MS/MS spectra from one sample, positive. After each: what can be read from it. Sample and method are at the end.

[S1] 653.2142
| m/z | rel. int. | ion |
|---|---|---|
| 329.0682 | 32 |  |
| 330.0716 | 3 |  |
| 344.0904 | 12 |  |
| 359.1140 | 100 | C19H19O7+ |
| 360.1168 | 16 |  |
What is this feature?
C30H37O16+; most likely C30H36O16 as [M+H]+. No structure assigned. Elutes at 2.0 min.
Candidates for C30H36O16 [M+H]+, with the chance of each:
- 0.08 COc1cc(OC)c(-c2coc3cc(OC4OC(CO)C(O)C(O)C4OC4OCC(O)(CO)C4O)c(OC)cc3c2=O)cc1OC
- 0.06 dalnigrein beta-apiofuranosyl-(1->6)-glucopyranoside, COc1cc(OC)c(-c2coc3cc(OC4OC(COC5OCC(O)(CO)C5O)C(O)C(O)C4O)c(OC)cc3c2=O)cc1OC
- 0.86 other

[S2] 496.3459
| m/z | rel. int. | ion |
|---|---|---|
| 86.0964 | 12 | C5H12N+ |
| 104.1078 | 28 | C5H14NO+ |
| 125.0001 | 21 | C2H6O4P+ |
| 184.0738 | 100 |  |
| 185.0784 | 3 |  |
| 313.2765 | 3 |  |
| 478.3307 | 5 | C24H49NO6P+ (loss of H2O) |
| 496.3414 | 55 | precursor |
What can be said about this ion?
Ion formula C24H51NO7P+; adduct and structure open. Likely class: Glycerophospholipids. Elutes at 3.8 min.

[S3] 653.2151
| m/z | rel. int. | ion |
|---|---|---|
| 178.0633 | 4 |  |
| 329.0671 | 30 | C17H13O7+ |
| 330.0713 | 5 |  |
| 344.0913 | 14 |  |
| 359.1136 | 100 | C19H19O7+ |
| 360.1183 | 18 |  |
Annotation?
C30H37O16+; most likely C30H36O16 as [M+H]+. No structure assigned. Likely class: Isoflavonoids. Elutes at 2.2 min.
Candidates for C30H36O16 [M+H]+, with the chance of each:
- 0.08 COc1cc(OC)c(-c2coc3cc(OC4OC(CO)C(O)C(O)C4OC4OCC(O)(CO)C4O)c(OC)cc3c2=O)cc1OC
- 0.06 dalnigrein beta-apiofuranosyl-(1->6)-glucopyranoside, COc1cc(OC)c(-c2coc3cc(OC4OC(COC5OCC(O)(CO)C5O)C(O)C(O)C4O)c(OC)cc3c2=O)cc1OC
- 0.86 other

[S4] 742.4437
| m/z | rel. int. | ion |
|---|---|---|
| 113.0970 | 43 | C7H13O+ |
| 149.0970 | 17 | C10H13O+ |
| 167.1072 | 18 | C10H15O2+ |
| 449.3083 | 23 | C23H45O8+ |
| 465.3040 | 34 | C23H45O9+ |
| 466.3046 | 19 | C22H44NO9+ |
| 467.3163 | 43 | C23H47O9+ |
| 483.3132 | 41 | C23H47O10+ |
| 484.3154 | 26 | C22H46NO10+ |
| 485.3276 | 92 |  |
| 486.3283 | 23 |  |
| 503.3389 | 100 | C30H47O6+ |
| 504.3440 | 20 |  |
| 665.3914 | 50 | C36H57O11+ (loss of C2H7NO2) |
What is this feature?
Ion formula C38H64NO13+; adduct and structure open. Elutes at 2.8 min.

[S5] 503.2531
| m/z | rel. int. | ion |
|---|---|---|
| 85.0282 | 8 | C4H5O2+ |
| 107.0878 | 14 |  |
| 121.1014 | 8 | C9H13+ |
| 133.1029 | 100 | C10H13+ |
| 135.0818 | 32 | C9H11O+ |
| 137.0977 | 69 | C9H13O+ |
| 138.0979 | 10 |  |
| 147.1161 | 8 | C11H15+ |
| 149.1335 | 34 | C11H17+ |
| 173.1308 | 10 | C13H17+ |
| 191.1436 | 58 | C13H19O+ |
| 192.1465 | 7 |  |
| 209.1543 | 41 | C13H21O2+ |
| 210.1590 | 7 |  |
Identity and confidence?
C24H39O11+; most likely C24H38O11 as [M+H]+. No structure assigned. Likely class: Fatty Acyls. Elutes at 2.1 min.
Candidates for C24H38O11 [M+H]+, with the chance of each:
- 0.27 Eriojaposide A, CC1=CC(=O)CC(C)(C)C1C=CC(C)OC1OC(COC2OCC(O)C(O)C2O)C(O)C(O)C1O
- 0.10 CC1=CC(=O)CC(C)(C)C1C=CC(C)OC1OC(COC2OC(CO)C(O)C2O)C(O)C(O)C1O
- 0.08 3-Oxo-alpha-ionol 9-[apiosyl-(1->6)-glucoside], CC1=CC(=O)CC(C)(C)C1C=CC(C)OC1OC(COC2OCC(O)(CO)C2O)C(O)C(O)C1O
- 0.55 other

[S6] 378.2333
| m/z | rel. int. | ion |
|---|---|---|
| 86.0957 | 34 | C5H12N+ |
| 105.0448 | 6 |  |
| 107.0858 | 6 | C8H11+ |
| 131.0511 | 6 |  |
| 135.0451 | 79 | C8H7O2+ |
| 136.0461 | 10 |  |
| 136.8625 | 5 |  |
| 140.1083 | 10 | C8H14NO+ |
| 196.7792 | 4 |  |
| 197.0723 | 6 |  |
| 257.1180 | 6 |  |
| 358.6759 | 5 |  |
| 360.2186 | 100 | C21H30NO4+ (loss of H2O) |
| 361.2172 | 12 |  |
Best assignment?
C21H32NO5+; most likely C21H31NO5 as [M+H]+. No structure assigned. Likely class: Benzodioxoles. Elutes at 2.9 min.
Candidates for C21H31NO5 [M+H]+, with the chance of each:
- 0.19 O=C(CCCCCCC(O)C(O)c1ccc2c(c1)OCO2)N1CCCCC1 (in silico)
- 0.81 other

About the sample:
MS platform: Maxis II HD Bruker q-TOF
Sample metadata: material: (2S,3S)-2-(3,4,5-trihydroxyphenyl)-3,4-dihydro-2H-chromene-3,5,7-triol; run type: standard
Title: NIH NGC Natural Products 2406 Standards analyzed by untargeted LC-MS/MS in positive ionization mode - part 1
